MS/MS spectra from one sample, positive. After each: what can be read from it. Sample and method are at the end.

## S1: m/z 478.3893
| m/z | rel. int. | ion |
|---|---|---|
| 71.0859 | 100 | C5H11+ |
| 85.1015 | 98 | C6H13+ |
| 149.0235 | 80 | C8H5O3+ |
| 57.0705 | 50 | C4H9+ |
| 187.2337 | 7 |  |
| 127.1478 | 6 | C9H19+ |
| 124.0267 | 6 |  |
Which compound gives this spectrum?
Likely formula C29H48O4 ([M+NH4]+, ion C29H52NO4+). Class: Benzene and substituted derivatives. tR 779 s.
Ranked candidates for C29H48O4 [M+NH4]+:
1-O-decyl 2-O-undecyl benzene-1,2-dicarboxylate, CCCCCCCCCCCOC(=O)c1ccccc1C(=O)OCCCCCCCCCC: 16%
CC(C)CCCCCCCCOC(=O)c1ccccc1C(=O)OCCCCCCCC(C)C: 4%
not listed: 80%

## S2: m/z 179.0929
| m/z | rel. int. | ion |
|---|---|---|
| 137.0823 | 100 | C6H9N4+ (C2H2O lost) |
| 95.0605 | 23 | C5H7N2+ (C3H4N2O lost) |
| 179.0930 | 19 | C8H11N4O+ (precursor) |
| 120.0557 | 6 | C6H6N3+ (C2H5NO lost) |
| 69.0451 | 6 | C3H5N2+ |
| 68.0499 | 5 | C4H6N+ |
| 96.0556 | 3 |  |
| 110.0715 | 3 |  |
| 161.0822 | 2 |  |
Identity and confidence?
Composition C8H11N4O+; not identified further. tR 904 s.

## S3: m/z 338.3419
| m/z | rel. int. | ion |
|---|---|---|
| 338.3421 | 100 | C22H44NO+ (precursor) |
| 83.0858 | 63 | C6H11+ |
| 97.1013 | 58 | C7H13+ |
| 69.0703 | 54 | C5H9+ |
| 57.0704 | 42 | C4H9+ |
| 95.0856 | 38 | C7H11+ |
| 321.3155 | 37 | C22H41O+ (NH3 lost) |
| 81.0701 | 34 | C6H9+ |
| 135.1169 | 31 | C10H15+ |
| 303.3049 | 30 | C22H39+ (H2O + NH3 lost) |
| 71.0859 | 29 | C5H11+ |
| 111.1169 | 26 | C8H15+ |
| 109.1013 | 26 | C8H13+ |
| 121.1013 | 22 | C9H13+ |
| 149.1327 | 22 | C11H17+ |
| 55.0548 | 20 | C4H7+ |
| 114.0915 | 20 | C6H12NO+ |
| 100.0758 | 19 | C5H10NO+ |
| 85.1014 | 16 | C6H13+ |
| 111.0805 | 15 | C7H11O+ |
| 128.1071 | 14 | C7H14NO+ |
| 107.0856 | 14 | C8H11+ |
| 67.0547 | 14 | C5H7+ |
| 97.0649 | 14 | C6H9O+ |
| 123.1169 | 14 | C9H15+ |
| 93.0700 | 12 | C7H9+ |
| 163.1483 | 12 | C12H19+ |
| 125.0963 | 12 | C8H13O+ |
What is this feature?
Composition C22H44NO+; not identified further. Class: Fatty Acyls. Possibly formed in the source. tR 766 s.

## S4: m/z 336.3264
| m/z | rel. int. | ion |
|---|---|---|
| 81.0701 | 100 | C6H9+ |
| 319.2997 | 95 | C22H39O+ (NH3 lost) |
| 95.0856 | 84 | C7H11+ |
| 83.0857 | 72 | C6H11+ |
| 109.1014 | 69 | C8H13+ |
| 97.1013 | 67 | C7H13+ |
| 69.0703 | 66 | C5H9+ |
| 67.0546 | 50 | C5H7+ |
| 336.3251 | 49 | C22H42NO+ (precursor) |
| 301.2891 | 41 | C22H37+ (H2O + NH3 lost) |
| 123.1167 | 41 | C9H15+ |
| 121.1013 | 38 | C9H13+ |
| 55.0549 | 33 | C4H7+ |
| 57.0704 | 32 | C4H9+ |
| 135.1167 | 28 | C10H15+ |
| 107.0856 | 21 | C8H11+ |
| 133.1014 | 20 | C10H13+ |
| 111.1169 | 18 | C8H15+ |
| 71.0859 | 17 | C5H11+ |
| 137.1325 | 17 | C10H17+ |
| 93.0700 | 15 | C7H9+ |
| 149.1327 | 15 | C11H17+ |
| 128.1070 | 15 | C7H14NO+ |
| 119.0857 | 14 | C9H11+ |
| 105.0696 | 13 | C8H9+ |
| 161.1326 | 13 | C12H17+ |
| 100.0759 | 13 | C5H10NO+ |
| 97.0650 | 12 | C6H9O+ |
Which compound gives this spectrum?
Likely formula C22H41NO ([M+H]+, ion C22H42NO+). tR 741 s.

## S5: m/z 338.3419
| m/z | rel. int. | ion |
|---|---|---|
| 338.3419 | 100 | C22H44NO+ (precursor) |
| 83.0858 | 59 | C6H11+ |
| 97.1014 | 51 | C7H13+ |
| 69.0703 | 50 | C5H9+ |
| 321.3154 | 43 | C22H41O+ (NH3 lost) |
| 57.0705 | 34 | C4H9+ |
| 81.0701 | 30 | C6H9+ |
| 95.0857 | 29 | C7H11+ |
| 303.3045 | 27 | C22H39+ (H2O + NH3 lost) |
| 71.0859 | 27 | C5H11+ |
| 135.1169 | 26 | C10H15+ |
| 109.1012 | 26 | C8H13+ |
| 111.1170 | 22 | C8H15+ |
| 149.1327 | 19 | C11H17+ |
| 111.0805 | 19 | C7H11O+ |
| 55.0548 | 19 | C4H7+ |
| 114.0918 | 19 | C6H12NO+ |
| 121.1013 | 18 | C9H13+ |
| 100.0756 | 15 | C5H10NO+ |
| 67.0547 | 14 | C5H7+ |
| 85.1013 | 14 | C6H13+ |
| 107.0858 | 12 | C8H11+ |
| 163.1483 | 11 | C12H19+ |
| 97.0650 | 11 | C6H9O+ |
| 125.0961 | 11 | C8H13O+ |
| 128.1071 | 11 | C7H14NO+ |
| 123.1168 | 11 | C9H15+ |
| 125.1328 | 9 | C9H17+ |
Identity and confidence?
Composition C22H44NO+; not identified further. tR 730 s.

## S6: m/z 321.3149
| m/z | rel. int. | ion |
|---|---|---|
| 321.3152 | 100 | C22H41O+ (precursor) |
| 83.0858 | 39 | C6H11+ |
| 97.1012 | 38 | C7H13+ |
| 81.0701 | 35 | C6H9+ |
| 95.0857 | 32 | C7H11+ |
| 69.0703 | 29 | C5H9+ |
| 109.1014 | 27 | C8H13+ |
| 303.3057 | 24 | C22H39+ (H2O lost) |
| 135.1171 | 17 | C10H15+ |
| 67.0547 | 17 | C5H7+ |
| 111.1170 | 16 | C8H15+ |
| 121.1013 | 13 | C9H13+ |
| 57.0704 | 12 | C4H9+ |
| 55.0548 | 12 | C4H7+ |
| 149.1326 | 11 | C11H17+ |
| 123.1169 | 11 | C9H15+ |
| 71.0859 | 10 | C5H11+ |
| 125.1328 | 8 | C9H17+ |
| 93.0702 | 8 | C7H9+ |
| 107.0856 | 6 | C8H11+ |
| 137.1325 | 5 | C10H17+ |
| 197.2184 | 5 |  |
| 151.1495 | 4 |  |
| 158.9982 | 4 |  |
| 85.1016 | 4 | C6H13+ |
| 163.1494 | 4 |  |
| 99.1356 | 3 |  |
What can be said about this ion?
Composition C22H41O+; not identified further. Possibly formed in the source. tR 767 s.

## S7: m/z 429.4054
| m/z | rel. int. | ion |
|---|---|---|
| 338.3419 | 100 | C22H44NO+ (C3H9NO2 lost) |
| 321.3155 | 16 | C22H41O+ |
| 97.1016 | 14 | C7H13+ |
| 83.0858 | 11 | C6H11+ |
| 303.3055 | 8 | C22H39+ |
| 69.0703 | 7 | C5H9+ |
| 57.0705 | 7 | C4H9+ |
| 135.1169 | 7 | C10H15+ |
| 111.1170 | 6 | C8H15+ |
| 95.0858 | 5 | C7H11+ |
| 81.0701 | 5 | C6H9+ |
| 149.1330 | 4 | C11H17+ |
| 109.1017 | 4 | C8H13+ |
| 128.1073 | 4 | C7H14NO+ |
| 171.0153 | 4 |  |
| 123.1172 | 3 |  |
| 121.1011 | 3 |  |
| 71.0859 | 3 |  |
| 94.8859 | 3 |  |
| 209.1873 | 3 |  |
| 97.0651 | 3 |  |
| 176.1043 | 3 |  |
| 63.0485 | 2 |  |
| 67.0545 | 2 |  |
Which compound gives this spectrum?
Composition C25H53N2O3+; not identified further. tR 730 s.

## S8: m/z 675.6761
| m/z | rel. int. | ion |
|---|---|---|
| 338.3422 | 100 | C22H44NO+ |
| 321.3155 | 27 | C22H41O+ |
| 97.1014 | 25 | C7H13+ |
| 83.0858 | 24 | C6H11+ |
| 69.0703 | 19 | C5H9+ |
| 303.3050 | 19 | C22H39+ |
| 95.0857 | 16 | C7H11+ |
| 81.0702 | 15 | C6H9+ |
| 57.0704 | 15 | C4H9+ |
| 111.1170 | 12 | C8H15+ |
| 135.1170 | 11 | C10H15+ |
| 71.0859 | 11 | C5H11+ |
| 121.1013 | 11 | C9H13+ |
| 109.1014 | 10 | C8H13+ |
| 149.1326 | 9 | C11H17+ |
| 114.0916 | 8 | C6H12NO+ |
| 111.0806 | 7 | C7H11O+ |
| 100.0758 | 7 | C5H10NO+ |
| 55.0549 | 6 | C4H7+ |
| 123.1169 | 6 | C9H15+ |
| 85.1014 | 6 | C6H13+ |
| 128.1071 | 6 | C7H14NO+ |
| 107.0857 | 5 | C8H11+ |
| 97.0649 | 5 | C6H9O+ |
| 67.0547 | 5 | C5H7+ |
| 93.0700 | 5 | C7H9+ |
| 163.1482 | 5 | C12H19+ |
| 125.0964 | 5 | C8H13O+ |
What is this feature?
Composition C44H87N2O2+; not identified further. tR 768 s.

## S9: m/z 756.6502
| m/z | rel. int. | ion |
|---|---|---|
| 71.0859 | 100 | C5H11+ |
| 85.1014 | 71 | C6H13+ |
| 57.0704 | 41 | C4H9+ |
| 149.0236 | 40 | C8H5O3+ |
| 127.1484 | 7 | C9H19+ |
| 293.1751 | 3 |  |
| 341.3270 | 2 |  |
| 227.1510 | 2 |  |
| 684.1567 | 2 |  |
| 432.1404 | 2 |  |
What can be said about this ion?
Ion C48H86NO5+; neutral C48H82O5, RDBE 8; structure open. tR 766 s.

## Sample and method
Instrument: Q Exactive
Study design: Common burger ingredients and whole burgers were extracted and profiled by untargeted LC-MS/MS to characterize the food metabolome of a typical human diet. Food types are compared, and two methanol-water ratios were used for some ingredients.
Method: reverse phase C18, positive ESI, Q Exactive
Extract: methanol-water 1:1
Material: Burger
Dataset: Burger ingredients common human diet
